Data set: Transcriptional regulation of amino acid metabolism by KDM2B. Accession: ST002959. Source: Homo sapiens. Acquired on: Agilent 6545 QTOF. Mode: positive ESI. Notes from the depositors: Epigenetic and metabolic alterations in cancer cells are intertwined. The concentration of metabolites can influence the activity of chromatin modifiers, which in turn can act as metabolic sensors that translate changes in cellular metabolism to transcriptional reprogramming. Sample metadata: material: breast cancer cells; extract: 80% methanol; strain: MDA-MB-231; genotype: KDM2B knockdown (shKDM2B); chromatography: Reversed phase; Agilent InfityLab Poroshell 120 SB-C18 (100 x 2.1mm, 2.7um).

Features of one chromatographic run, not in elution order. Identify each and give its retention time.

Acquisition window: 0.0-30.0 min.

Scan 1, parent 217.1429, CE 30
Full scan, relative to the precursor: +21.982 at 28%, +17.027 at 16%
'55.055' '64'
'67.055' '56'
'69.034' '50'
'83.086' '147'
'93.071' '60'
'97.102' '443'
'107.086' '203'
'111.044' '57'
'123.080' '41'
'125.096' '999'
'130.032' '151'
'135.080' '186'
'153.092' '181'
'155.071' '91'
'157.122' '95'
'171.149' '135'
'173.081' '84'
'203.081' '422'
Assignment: Likely formula C11H20O4 ([M+H]+, ion C11H21O4+). Estimated probability 0.98. Observed at 9.89 min.
Peaks: 55.055: C4H7+; 67.055: C5H7+; 69.034: C4H5O+; 83.086: C6H11+; 93.071: C7H9+; 97.102: C7H13+; 107.086: C8H11+; 111.044: C6H7O2+; 123.080: C8H11O+ loss of C3H10O3; 125.096: C8H13O+ loss of C3H8O3; 135.080: C9H11O+ loss of C2H10O3; 153.092: C9H13O2+ loss of C2H8O2; 155.071: C8H11O3+ loss of C3H10O; 157.122: C9H17O2+ loss of C2H4O2; 173.081: C8H13O4+ loss of C3H8
Ranked candidates for C11H20O4 [M+H]+: Dimethyl azelate, COC(=O)CCCCCCCC(=O)OC, p=21%; none of these, p=79%

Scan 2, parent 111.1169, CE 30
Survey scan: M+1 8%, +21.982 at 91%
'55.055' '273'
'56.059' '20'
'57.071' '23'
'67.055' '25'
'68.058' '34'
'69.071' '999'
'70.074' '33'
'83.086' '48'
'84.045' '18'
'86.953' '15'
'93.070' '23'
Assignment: Ion formula C8H15+; adduct and structure open. Estimated probability 1.00. Observed at 10.32 min.
Peaks: 55.055: C4H7+ loss of C4H8; 69.071: C5H9+ loss of C3H6; 83.086: C6H11+ loss of C2H4

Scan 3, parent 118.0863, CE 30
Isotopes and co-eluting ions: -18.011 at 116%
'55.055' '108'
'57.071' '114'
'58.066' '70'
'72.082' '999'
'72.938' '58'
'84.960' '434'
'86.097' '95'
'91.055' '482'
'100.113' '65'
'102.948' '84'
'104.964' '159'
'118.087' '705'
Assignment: Ion formula C5H12NO2+; adduct and structure open. Estimated probability 1.00. Observed at 10.63 min.
Peaks: 55.055: C4H7+ loss of CH5NO2; 57.071: C4H9+ loss of CH3NO2; 58.066: C3H8N+ loss of C2H4O2; 72.082: C4H10N+ loss of CH2O2; 118.087: C5H12NO2+ precursor

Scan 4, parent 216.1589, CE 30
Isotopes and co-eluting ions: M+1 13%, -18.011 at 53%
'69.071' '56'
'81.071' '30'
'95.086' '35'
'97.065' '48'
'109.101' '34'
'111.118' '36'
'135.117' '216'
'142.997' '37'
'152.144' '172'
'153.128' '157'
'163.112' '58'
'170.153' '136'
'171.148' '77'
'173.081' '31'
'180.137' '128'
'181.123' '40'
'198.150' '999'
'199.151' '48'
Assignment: Likely formula C11H21NO3 ([M+H]+, ion C11H22NO3+). Estimated probability 0.97. Observed at 10.74 min.
Peaks: 69.071: C5H9+; 97.065: C6H9O+; 135.117: C10H15+ loss of CH7NO3; 152.144: C10H18N+ loss of CH2O2 + H2O; 153.128: C10H17O+ loss of CH5NO2; 163.112: C11H15O+ loss of 2 H2O + NH3; 198.150: C11H20NO2+ loss of H2O
Ranked candidates for C11H21NO3 [M+H]+: 11-amino-11-oxoundecanoic acid, NC(=O)CCCCCCCCCC(=O)O (in silico), p=19%; 11-amino-2-oxoundecanoic acid, NCCCCCCCCCC(=O)C(=O)O, p=3%; none of these, p=78%

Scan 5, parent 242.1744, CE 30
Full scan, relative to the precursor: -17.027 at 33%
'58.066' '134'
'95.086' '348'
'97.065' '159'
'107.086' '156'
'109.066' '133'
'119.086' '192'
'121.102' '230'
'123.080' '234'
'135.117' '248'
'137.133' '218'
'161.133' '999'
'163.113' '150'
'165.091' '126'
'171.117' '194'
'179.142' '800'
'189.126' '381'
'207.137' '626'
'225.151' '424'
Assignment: Ion formula C13H24NO3+; adduct and structure open. Estimated probability 0.99. Observed at 10.65 min.
Peaks: 58.066: C3H8N+; 95.086: C7H11+; 97.065: C6H9O+; 107.086: C8H11+; 109.066: C7H9O+; 119.086: C9H11+; 121.102: C9H13+; 123.080: C8H11O+; 135.117: C10H15+; 137.133: C10H17+; 161.133: C12H17+ loss of CH7NO3; 163.113: C11H15O+ loss of C2H9NO2; 165.091: C10H13O2+ loss of C3H11NO; 171.117: C13H15+ loss of H9NO3

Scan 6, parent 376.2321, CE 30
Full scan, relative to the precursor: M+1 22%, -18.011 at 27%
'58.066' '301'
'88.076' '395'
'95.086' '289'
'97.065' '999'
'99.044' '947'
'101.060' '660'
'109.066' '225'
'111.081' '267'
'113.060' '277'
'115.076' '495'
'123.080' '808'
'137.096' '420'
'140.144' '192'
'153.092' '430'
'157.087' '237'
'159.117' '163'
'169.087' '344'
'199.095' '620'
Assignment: Ion formula C18H34NO7+; adduct and structure open. Estimated probability 0.96. Observed at 9.89 min.
Peaks: 95.086: C7H11+; 97.065: C6H9O+; 99.044: C5H7O2+; 101.060: C5H9O2+; 109.066: C7H9O+; 111.081: C7H11O+; 113.060: C6H9O2+; 115.076: C6H11O2+; 123.080: C8H11O+; 137.096: C9H13O+; 153.092: C9H13O2+; 157.087: C8H13O3+; 159.117: C12H15+; 169.087: C9H13O3+

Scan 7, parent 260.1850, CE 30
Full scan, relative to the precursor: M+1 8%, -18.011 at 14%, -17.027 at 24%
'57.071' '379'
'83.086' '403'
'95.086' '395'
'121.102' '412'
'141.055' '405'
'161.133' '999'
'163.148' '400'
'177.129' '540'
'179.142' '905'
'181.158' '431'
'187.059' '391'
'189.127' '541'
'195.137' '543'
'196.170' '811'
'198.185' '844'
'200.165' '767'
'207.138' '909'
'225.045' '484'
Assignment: Ion formula C13H26NO4+; adduct and structure open. Estimated probability 0.99. Observed at 10.60 min.
Peaks: 57.071: C4H9+; 83.086: C6H11+; 95.086: C7H11+; 121.102: C9H13+; 141.055: C7H9O3+; 161.133: C12H17+ loss of CH9NO4; 163.148: C12H19+ loss of CH7NO4; 177.129: C12H17O+ loss of CH9NO3; 196.170: C12H22NO+ loss of CH2O2 + H2O; 200.165: C11H22NO2+ loss of C2H4O2

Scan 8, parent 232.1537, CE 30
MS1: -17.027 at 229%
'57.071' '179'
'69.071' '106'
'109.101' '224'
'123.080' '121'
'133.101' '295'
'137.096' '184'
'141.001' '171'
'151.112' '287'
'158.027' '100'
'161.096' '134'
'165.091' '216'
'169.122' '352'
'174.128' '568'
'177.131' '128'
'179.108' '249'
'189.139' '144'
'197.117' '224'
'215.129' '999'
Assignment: Likely formula C11H18O4 ([M+NH4]+, ion C11H22NO4+). Estimated probability 0.95. Observed at 9.92 min.
Peaks: 57.071: C4H9+; 69.071: C5H9+; 109.101: C8H13+; 123.080: C8H11O+; 133.101: C10H13+ loss of CH9NO4; 137.096: C9H13O+ loss of C2H9NO3; 151.112: C10H15O+ loss of CH7NO3; 161.096: C11H13O+ loss of H9NO3; 165.091: C10H13O2+ loss of CH9NO2; 169.122: C10H17O2+ loss of CH5NO2; 197.117: C11H17O3+ loss of H2O + NH3; 215.129: C11H19O4+ loss of NH3

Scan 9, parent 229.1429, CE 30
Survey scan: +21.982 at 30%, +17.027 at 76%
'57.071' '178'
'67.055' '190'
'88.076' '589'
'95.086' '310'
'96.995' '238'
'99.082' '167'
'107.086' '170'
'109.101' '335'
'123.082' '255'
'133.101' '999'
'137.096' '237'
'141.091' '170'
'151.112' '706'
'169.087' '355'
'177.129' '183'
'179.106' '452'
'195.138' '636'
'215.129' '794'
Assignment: Likely formula C12H20O4 ([M+H]+, ion C12H21O4+). Estimated probability 0.95. Observed at 9.94 min.
Peaks: 57.071: C4H9+; 67.055: C5H7+; 95.086: C7H11+; 99.082: C6H11O+; 107.086: C8H11+; 109.101: C8H13+; 123.082: C8H11O+; 133.101: C10H13+ loss of C2H8O4; 137.096: C9H13O+ loss of C3H8O3; 141.091: C8H13O2+ loss of C4H8O2; 151.112: C10H15O+ loss of C2H6O3; 169.087: C9H13O3+ loss of C3H8O; 215.129: C11H19O4+ loss of CH2

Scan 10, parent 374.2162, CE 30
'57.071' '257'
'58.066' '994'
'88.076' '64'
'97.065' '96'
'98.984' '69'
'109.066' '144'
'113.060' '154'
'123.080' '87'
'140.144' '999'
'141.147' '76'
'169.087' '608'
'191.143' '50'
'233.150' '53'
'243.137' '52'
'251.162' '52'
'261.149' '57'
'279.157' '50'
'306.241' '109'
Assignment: Ion formula C18H32NO7+; adduct and structure open. Estimated probability 0.98. Observed at 10.27 min.
Peaks: 57.071: C4H9+; 97.065: C6H9O+; 109.066: C7H9O+; 113.060: C6H9O2+; 123.080: C8H11O+; 169.087: C9H13O3+; 191.143: C13H19O+; 261.149: C16H21O3+

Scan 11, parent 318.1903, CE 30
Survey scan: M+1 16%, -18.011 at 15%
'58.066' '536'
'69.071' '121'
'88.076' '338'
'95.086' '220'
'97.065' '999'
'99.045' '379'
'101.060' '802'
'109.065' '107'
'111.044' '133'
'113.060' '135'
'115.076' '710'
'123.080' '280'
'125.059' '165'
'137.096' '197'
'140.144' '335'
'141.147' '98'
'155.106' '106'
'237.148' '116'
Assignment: Ion formula C15H28NO6+; adduct and structure open. Estimated probability 0.98. Observed at 9.95 min.
Peaks: 69.071: C5H9+; 95.086: C7H11+; 97.065: C6H9O+; 99.045: C5H7O2+; 101.060: C5H9O2+; 109.065: C7H9O+; 111.044: C6H7O2+; 113.060: C6H9O2+; 115.076: C6H11O2+; 123.080: C8H11O+; 125.059: C7H9O2+; 137.096: C9H13O+

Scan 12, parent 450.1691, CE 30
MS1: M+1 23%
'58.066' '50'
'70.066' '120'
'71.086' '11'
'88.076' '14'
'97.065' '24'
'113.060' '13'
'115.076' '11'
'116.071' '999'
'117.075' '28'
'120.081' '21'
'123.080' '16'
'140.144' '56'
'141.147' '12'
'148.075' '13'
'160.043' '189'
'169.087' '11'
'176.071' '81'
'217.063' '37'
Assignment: Ion formula C21H28N3O6S+; adduct and structure open. Estimated probability 0.98. Observed at 10.19 min.
Peaks: 58.066: C3H8N+; 70.066: C4H8N+; 116.071: C5H10NO2+; 140.144: C9H18N+; 160.043: C6H10NO2S+; 176.071: C10H10NO2+
